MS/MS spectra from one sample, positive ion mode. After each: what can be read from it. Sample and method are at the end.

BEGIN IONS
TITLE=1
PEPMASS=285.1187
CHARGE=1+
56.0425 1
56.0530 1
70.0611 1
81.0481 2
83.0592 4
84.0431 6
93.0395 4
93.0449 4
95.0564 4
98.9787 1
98.9885 1
101.0219 1
110.0716 100 C5H8N3+
112.0858 1
130.0557 2
136.0838 1
150.0969 1
156.0758 21 C6H10N3O2+
176.0700 1
177.1063 1
178.1026 5
194.0824 1
221.0929 2
221.1075 1
239.1251 1
END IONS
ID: C11H17N4O5+; most likely C11H16N4O5 as [M+H]+. No structure assigned. Elutes at 7.4 min.
Chance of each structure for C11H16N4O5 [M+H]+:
  Glutamylhistidine, NC(CCC(=O)O)C(=O)NC(Cc1c[nH]cn1)C(=O)O, p=23%
  other, p=77%

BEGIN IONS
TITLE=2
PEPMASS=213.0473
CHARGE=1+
45.0323 20 C2H5O+
69.0299 20 C2H6NaO+
72.0785 20
83.0592 20 C4H7N2+
85.0276 100 C4H5O2+
97.0229 60
98.9858 20
110.0658 20
116.0690 20
END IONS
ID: C6H10N2NaO5+; most likely C6H10N2O5 as [M+Na]+. No structure assigned. Another ion of the same compound would help confirm this. Elutes at 7.5 min.

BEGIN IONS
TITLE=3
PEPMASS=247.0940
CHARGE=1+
41.0399 1
42.0361 1
56.0488 2
83.0310 1
83.0400 1
84.0431 3
94.0370 2
112.0367 2
119.0368 3
124.0826 3
136.0608 100 C5H6N5+
148.0671 16
149.0674 1
157.0428 1
160.0686 1
162.0713 2
173.0659 1
174.0730 3
175.0552 1
176.0587 2
177.0652 2
190.0802 3
201.0963 1
202.0679 3
202.0759 1
229.0828 1
230.0600 3
END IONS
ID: Ion formula C10H11N6O2+; adduct and structure open. Elutes at 7.6 min.
Chance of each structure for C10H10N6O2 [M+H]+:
  Nc1ncnc2c1ncn2C1CCC(=O)NC1=O (in silico), p=9%
  O=C1CCC(C(=O)Nc2ncnc3nc[nH]c23)N1 (in silico), p=6%
  other, p=85%

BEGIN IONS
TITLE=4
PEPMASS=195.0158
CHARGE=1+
44.0514 54
97.0298 18
115.0659 36
123.9779 100 CH3NO4P+ (C3H5NO lost)
136.0428 18
END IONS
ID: Ion formula C4H8N2O5P+; adduct and structure open. Another ion of the same compound would help confirm this. Elutes at 7.6 min.

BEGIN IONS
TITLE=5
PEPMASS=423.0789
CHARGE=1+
44.0495 1
90.0535 6
114.0658 13 C4H8N3O+
132.0763 2
194.0316 3
195.0175 2
212.0421 100
END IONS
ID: Ion formula C8H21N6O10P2+; adduct and structure open. Elutes at 7.6 min.

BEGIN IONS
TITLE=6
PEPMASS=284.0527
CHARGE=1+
80.0518 15
81.0316 15
84.0406 15
84.0457 29
96.0440 15 C5H6NO+
97.0312 7
98.0610 22 C5H8NO+
98.9802 7
100.0315 7
108.0436 66 C6H6NO+
108.0524 29
109.0289 22 C6H5O2+
109.0347 22
110.0672 7
122.9847 15 C2H4O4P+
124.0420 15
126.0597 100
127.0429 7
138.0597 22
140.9893 7
140.9993 7
144.0694 7
150.0539 22 C8H8NO2+
150.0711 22
156.0636 7
168.0706 22
188.0111 7 C6H7NO4P+ (C2H8O4 lost)
206.0364 29
END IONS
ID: Ion formula C8H15NO8P+; adduct and structure open. Elutes at 7.7 min.
Chance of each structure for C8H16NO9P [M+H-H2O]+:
  N-Acetyl-D-Glucosamine 6-Phosphate, CC(=O)NC1C(O)OC(COP(=O)(O)O)C(O)C1O, p=28%
  N-Acetyl-glucosamine 1-phosphate, CC(=O)NC1C(OP(=O)(O)O)OC(CO)C(O)C1O, p=9%
  other, p=63%

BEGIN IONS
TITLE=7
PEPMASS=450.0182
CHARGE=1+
97.0324 14
119.0075 3 C2H3N2O4+
119.0305 3
136.0639 24
198.9754 11
200.9306 100
216.9830 33
234.9945 6
250.0953 54
296.9487 33
296.9632 27
296.9777 8
314.9636 8
321.0377 3
348.0635 3
370.0470 6
450.0143 3 C10H15N5NaO10P2+ (precursor)
END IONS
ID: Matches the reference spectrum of Adenosine 5'-diphosphate. Formula C10H15N5O10P2, ion [M+Na]+, structure Nc1ncnc2c1ncn2C1OC(COP(=O)(O)OP(=O)(O)O)C(O)C1O. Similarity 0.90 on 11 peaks. Elutes at 7.8 min.

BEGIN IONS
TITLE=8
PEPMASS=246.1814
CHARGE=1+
56.0488 2
58.0666 25
59.0721 5
60.0819 9 C3H10N+
74.0217 1
81.0696 2
82.0646 6 C5H8N+
84.0792 12
85.0484 6
96.0798 1
98.1000 3
100.0765 100 C5H10NO+
110.0540 1
110.0628 1
117.1023 69 C5H13N2O+
118.0851 6 C5H12NO2+
124.0749 2
127.0857 2
128.0761 3
130.0862 1
142.0877 4
152.0729 1
169.0923 3
170.0805 4
187.1027 2
228.1735 1
229.1509 1
246.1844 15
END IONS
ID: Ion formula C11H24N3O3+; adduct and structure open. Elutes at 8.0 min.
Chance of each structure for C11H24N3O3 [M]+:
  C[N+](C)(C)CC(=O)NCCCCC(N)C(=O)O, p=22%
  C[N+](C)(C)CC(=O)NC(CCCCN)C(=O)O (in silico), p=12%
  other, p=66%

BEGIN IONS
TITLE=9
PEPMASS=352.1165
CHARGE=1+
44.0532 1
56.0488 14 C3H6N+
70.0635 1
72.0797 1
84.0444 16 C4H6NO+
88.0221 61 C3H6NS+
88.0459 1
114.0402 3
129.0624 3
129.0688 3
130.0509 6 C5H8NO3+
134.0311 100
136.0511 3
140.0847 3
160.0402 4 C9H6NO2+
160.0509 3
168.0688 4 C5H14NO3S+
177.0746 3
185.0995 4 C10H17OS+
199.0690 3
223.0698 15 C10H11N2O4+
231.0929 3
231.1057 3
243.0811 3
245.0591 4 C9H13N2O4S+
251.0634 3
289.0814 6
334.1129 3
END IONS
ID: C12H22N3O7S+; most likely C12H21N3O7S as [M+H]+. No structure assigned. Likely class: Carboxylic acids and derivatives. Elutes at 8.0 min.
Chance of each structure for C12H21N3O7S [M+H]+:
  NC(CCC(=O)NC(CCSCC(N)C(=O)O)C(=O)O)C(=O)O (in silico), p=9%
  NC(CCSCC(NC(=O)CCC(N)C(=O)O)C(=O)O)C(=O)O (in silico), p=5%
  other, p=86%

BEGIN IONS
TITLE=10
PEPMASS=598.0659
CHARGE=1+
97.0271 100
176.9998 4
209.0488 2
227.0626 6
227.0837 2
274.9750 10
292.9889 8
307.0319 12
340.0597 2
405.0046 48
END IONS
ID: C15H26N3O18P2+; most likely C15H22N2O18P2 as [M+NH4]+. No structure assigned. Elutes at 8.0 min.
Chance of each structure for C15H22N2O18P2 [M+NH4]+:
  Uridine 5'-diphosphoglucuronic acid, O=C(O)C1OC(OP(=O)(O)OP(=O)(O)OCC2OC(n3ccc(=O)[nH]c3=O)C(O)C2O)C(O)C(O)C1O, p=30%
  O=CC(O)C(O)C(O)C(O)C(=O)OP(=O)(OCC1OC(n2ccc(=O)[nH]c2=O)C(O)C1O)OP(=O)(O)O, p=7%
  O=C(O)C1OC(OC2C(COP(=O)(O)OP(=O)(O)O)OC(n3ccc(=O)[nH]c3=O)C2O)C(O)C(O)C1O, p=6%
  O=C(O)C1OC(O)C(OP(=O)(O)OP(=O)(O)OCC2OC(n3ccc(=O)[nH]c3=O)C(O)C2O)C(O)C1O, p=5%
  other, p=52%

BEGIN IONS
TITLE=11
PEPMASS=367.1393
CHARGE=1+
86.0960 4
104.1057 17 C5H14NO+
125.0000 2
184.0760 100
END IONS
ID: Ion formula C10H29N2O8P2+; adduct and structure open. Another ion of the same compound would help confirm this. Elutes at 8.3 min.

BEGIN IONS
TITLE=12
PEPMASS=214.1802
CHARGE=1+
67.0535 67 C5H7+
72.0772 33
81.0670 33
95.0851 100 C7H11+
110.0671 33
END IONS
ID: Ion formula C12H24NO2+; adduct and structure open. Elutes at 9.6 min.

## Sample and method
Species: Homo sapiens
Instrument: ABI Sciex 6600 TripleTOF
Strain: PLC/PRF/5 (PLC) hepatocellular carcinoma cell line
Material: Cultured cells
Genotype: circLARP2 knockout
Run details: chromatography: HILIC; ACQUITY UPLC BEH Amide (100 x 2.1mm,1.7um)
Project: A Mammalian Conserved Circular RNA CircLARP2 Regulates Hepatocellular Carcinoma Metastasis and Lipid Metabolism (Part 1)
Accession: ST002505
